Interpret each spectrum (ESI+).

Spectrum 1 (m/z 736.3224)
mz:109.0283; rel:0.083; annotation:C6H5O2+
mz:109.1010; rel:0.039
mz:116.0705; rel:0.029
mz:127.0389; rel:0.342; annotation:C6H7O3+
mz:127.1116; rel:0.280; annotation:C8H15O+
mz:145.0495; rel:0.170; annotation:C6H9O4+
mz:145.1223; rel:0.026
mz:213.1232; rel:0.182
mz:253.1431; rel:0.057; annotation:C14H21O4+
mz:263.1390; rel:0.025
mz:271.1538; rel:0.760; annotation:C14H23O5+
mz:272.1571; rel:0.050
mz:289.1644; rel:1.000; annotation:C14H25O6+
mz:290.1677; rel:0.084
Call: Ion C29H54NO20+, likely [M+NH4]+ of C29H50O20; structure open. It comes off at 3.8 min.

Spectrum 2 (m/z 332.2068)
mz:111.0803; rel:0.031
mz:125.0961; rel:0.041; annotation:C8H13O+
mz:144.1019; rel:0.959; annotation:C7H14NO2+
mz:145.1052; rel:0.041
mz:157.0860; rel:0.043; annotation:C8H13O3+
mz:158.1176; rel:1.000; annotation:C8H16NO2+
mz:159.1210; rel:0.054
mz:162.1124; rel:0.171; annotation:C7H16NO3+
mz:175.0964; rel:0.064; annotation:C8H15O4+
mz:176.1280; rel:0.175; annotation:C8H18NO3+
mz:189.1121; rel:0.048; annotation:C9H17O4+
mz:296.1855; rel:0.344; annotation:C16H26NO4+
mz:297.1887; rel:0.049
mz:332.2062; rel:0.038; annotation:C16H30NO6+ precursor
Call: Ion C16H30NO6+, likely [M+H]+ of C16H29NO6; structure open. It comes off at 4.1 min.

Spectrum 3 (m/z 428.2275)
mz:128.0705; rel:1.000; annotation:C6H10NO2+
mz:129.0737; rel:0.024
mz:180.1018; rel:0.215; annotation:C10H14NO2+
mz:198.1123; rel:0.045; annotation:C10H16NO3+
mz:226.1073; rel:0.554; annotation:C11H16NO4+
mz:227.1109; rel:0.035
mz:244.1179; rel:0.680; annotation:C11H18NO5+
mz:245.1216; rel:0.046
mz:364.2117; rel:0.071; annotation:C20H30NO5+
mz:382.2223; rel:0.269; annotation:C20H32NO6+
mz:383.2262; rel:0.032
mz:428.2278; rel:0.910; annotation:C21H34NO8+ precursor
Call: C21H34NO8+ fits the precursor and fragments; [M+H]+ of C21H33NO8. Structure not assigned. It comes off at 3.7 min.

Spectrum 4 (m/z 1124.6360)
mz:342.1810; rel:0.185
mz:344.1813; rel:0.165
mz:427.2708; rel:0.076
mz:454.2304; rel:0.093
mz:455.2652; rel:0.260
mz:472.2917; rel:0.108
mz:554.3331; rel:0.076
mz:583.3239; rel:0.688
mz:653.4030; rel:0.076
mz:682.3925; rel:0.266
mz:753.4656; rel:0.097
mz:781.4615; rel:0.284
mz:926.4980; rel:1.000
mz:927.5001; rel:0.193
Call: Unknown. It comes off at 4.0 min.

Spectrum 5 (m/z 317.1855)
mz:113.0960; rel:0.022
mz:130.0651; rel:0.056; annotation:C9H8N+
mz:146.0600; rel:0.049; annotation:C9H8NO+
mz:159.0917; rel:0.356; annotation:C10H11N2+
mz:187.0865; rel:0.045; annotation:C11H11N2O+
mz:188.0705; rel:1.000; annotation:C11H10NO2+
mz:189.0738; rel:0.059
mz:205.0971; rel:0.372; annotation:C11H13N2O2+
mz:206.1007; rel:0.023
mz:271.1803; rel:0.114; annotation:C17H23N2O+
Call: Ion C18H25N2O3+, likely [M+H]+ of C18H24N2O3; structure open. Likely class: Carboxylic acids and derivatives. It comes off at 5.6 min.

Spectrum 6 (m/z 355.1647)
mz:120.0807; rel:1.000; annotation:C8H10N+
mz:121.0840; rel:0.036
mz:162.0913; rel:0.462; annotation:C10H12NO+
mz:163.0945; rel:0.024
mz:166.0862; rel:0.688; annotation:C9H12NO2+
mz:167.0896; rel:0.029
mz:190.0861; rel:0.061; annotation:C11H12NO2+
Call: Ion C20H23N2O4+, likely [M+H]+ of C20H22N2O4; structure open. Likely class: Carboxylic acids and derivatives. It comes off at 4.3 min.
Chance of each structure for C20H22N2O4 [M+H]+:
- 0.47 CC(=O)NC(Cc1ccccc1)C(=O)NC(Cc1ccccc1)C(=O)O
- 0.53 not listed

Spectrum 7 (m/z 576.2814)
mz:120.0807; rel:1.000; annotation:C8H10N+
mz:136.0756; rel:0.541; annotation:C8H10NO+
mz:221.1283; rel:0.325; annotation:C12H17N2O2+
mz:231.1127; rel:0.469; annotation:C13H15N2O2+
mz:249.1232; rel:0.708; annotation:C13H17N2O3+
mz:283.1439; rel:0.746; annotation:C17H19N2O2+
mz:284.1471; rel:0.072
mz:311.1387; rel:0.477; annotation:C18H19N2O3+
mz:333.1595; rel:0.076; annotation:C21H21N2O2+
mz:367.1650; rel:0.102; annotation:C21H23N2O4+
mz:378.1809; rel:0.504; annotation:C22H24N3O3+
mz:394.1760; rel:0.407; annotation:C22H24N3O4+
mz:412.1864; rel:0.261; annotation:C22H26N3O5+
mz:413.1871; rel:0.067
Call: Ion C31H38N5O6+, likely [M+NH4]+ of C31H34N4O6; structure open. Likely class: Carboxylic acids and derivatives. It comes off at 4.5 min.

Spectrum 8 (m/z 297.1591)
mz:113.0960; rel:0.163; annotation:C7H13O+
mz:123.0803; rel:0.045; annotation:C8H11O+
mz:130.0651; rel:0.069; annotation:C9H8N+
mz:157.0760; rel:1.000; annotation:C10H9N2+
mz:158.0795; rel:0.050
mz:182.0963; rel:0.031
mz:185.0708; rel:0.530; annotation:C11H9N2O+
mz:186.0741; rel:0.036
mz:210.0912; rel:0.025
mz:228.1016; rel:0.083; annotation:C14H14NO2+
mz:242.1537; rel:0.261; annotation:C16H20NO+
mz:251.1541; rel:0.040
mz:253.1700; rel:0.059; annotation:C17H21N2+
mz:297.1594; rel:0.695; annotation:C18H21N2O2+ precursor
Call: Ion formula C18H21N2O2+; adduct and structure open. It comes off at 5.2 min.

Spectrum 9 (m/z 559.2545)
mz:120.0807; rel:1.000; annotation:C8H10N+
mz:121.0841; rel:0.039
mz:136.0756; rel:0.541; annotation:C8H10NO+
mz:176.1068; rel:0.040
mz:221.1284; rel:0.316; annotation:C12H17N2O2+
mz:231.1127; rel:0.374; annotation:C13H15N2O2+
mz:249.1232; rel:0.423; annotation:C13H17N2O3+
mz:283.1439; rel:0.570; annotation:C17H19N2O2+
mz:284.1476; rel:0.052
mz:311.1388; rel:0.258; annotation:C18H19N2O3+
mz:339.1692; rel:0.043; annotation:C20H23N2O3+
mz:378.1809; rel:0.140; annotation:C22H24N3O3+
mz:394.1760; rel:0.170; annotation:C22H24N3O4+
mz:412.1863; rel:0.058; annotation:C22H26N3O5+
Call: Ion C31H35N4O6+, likely [M+H]+ of C31H34N4O6; structure open. Likely class: Carboxylic acids and derivatives. It comes off at 4.5 min.

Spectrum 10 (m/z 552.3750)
mz:183.1491; rel:0.180; annotation:C10H19N2O+
mz:211.1440; rel:0.427; annotation:C11H19N2O2+
mz:212.1475; rel:0.026
mz:229.1546; rel:1.000; annotation:C11H21N2O3+
mz:230.1581; rel:0.065
mz:306.2173; rel:0.021
mz:324.2280; rel:0.135; annotation:C17H30N3O3+
mz:342.2385; rel:0.072; annotation:C17H32N3O4+
mz:439.2911; rel:0.031
mz:552.3749; rel:0.084; annotation:C28H50N5O6+ precursor
Call: Ion C28H50N5O6+, likely [M+H]+ of C28H49N5O6; structure open. Likely class: Carboxylic acids and derivatives. It comes off at 3.8 min.
Chance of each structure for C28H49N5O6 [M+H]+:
- 0.33 CC(C)CC(N)C(=O)N1CCCC1C(=O)NC(CC(C)C)C(=O)N1CCCC1C(=O)NC(CC(C)C)C(=O)O
- 0.10 CCC(C)C(N)C(=O)N1CCCC1C(=O)NC(C(=O)N1CCCC1C(=O)NC(C(=O)O)C(C)CC)C(C)CC (in silico)
- 0.57 not listed

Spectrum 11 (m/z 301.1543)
mz:130.0651; rel:0.021
mz:132.0807; rel:0.036
mz:157.0760; rel:0.408; annotation:C10H9N2+
mz:158.0791; rel:0.027
mz:159.0916; rel:1.000; annotation:C10H11N2+
mz:160.0949; rel:0.058
mz:185.0708; rel:0.274; annotation:C11H9N2O+
mz:186.0743; rel:0.020
mz:257.1646; rel:0.215; annotation:C16H21N2O+
mz:258.1682; rel:0.023
mz:283.1438; rel:0.049; annotation:C17H19N2O2+
Call: Ion C17H21N2O3+, likely [M+H]+ of C17H20N2O3; structure open. It comes off at 4.7 min.

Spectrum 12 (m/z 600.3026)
mz:120.0808; rel:0.070; annotation:C8H10N+
mz:155.1176; rel:0.078; annotation:C8H15N2O+
mz:166.0865; rel:0.060; annotation:C9H12NO2+
mz:173.1284; rel:0.199; annotation:C8H17N2O2+
mz:183.1126; rel:0.068; annotation:C9H15N2O2+
mz:201.1231; rel:0.166; annotation:C9H17N2O3+
mz:207.1127; rel:0.323; annotation:C11H15N2O2+
mz:235.1076; rel:0.253; annotation:C12H15N2O3+
mz:292.1295; rel:0.058; annotation:C14H18N3O4+
mz:318.1447; rel:1.000; annotation:C16H20N3O4+
mz:319.1487; rel:0.096
mz:336.1552; rel:0.206; annotation:C16H22N3O5+
mz:389.2180; rel:0.116
mz:417.2129; rel:0.120; annotation:C21H29N4O5+
Call: Ion C30H42N5O8+, likely [M+H]+ of C30H41N5O8; structure open. Likely class: Carboxylic acids and derivatives. It comes off at 3.7 min.

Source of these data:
Organism or sample type: Streptomyces sp.
MS platform: Q Exactive
Preparation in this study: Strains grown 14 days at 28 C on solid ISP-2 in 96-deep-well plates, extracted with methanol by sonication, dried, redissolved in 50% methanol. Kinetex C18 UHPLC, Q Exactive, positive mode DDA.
Sample: material: culture extract; extract: methanol; medium: ISP-2 agar; method: C18 reversed phase, positive mode DDA, Q Exactive; time: 14 days
Dataset: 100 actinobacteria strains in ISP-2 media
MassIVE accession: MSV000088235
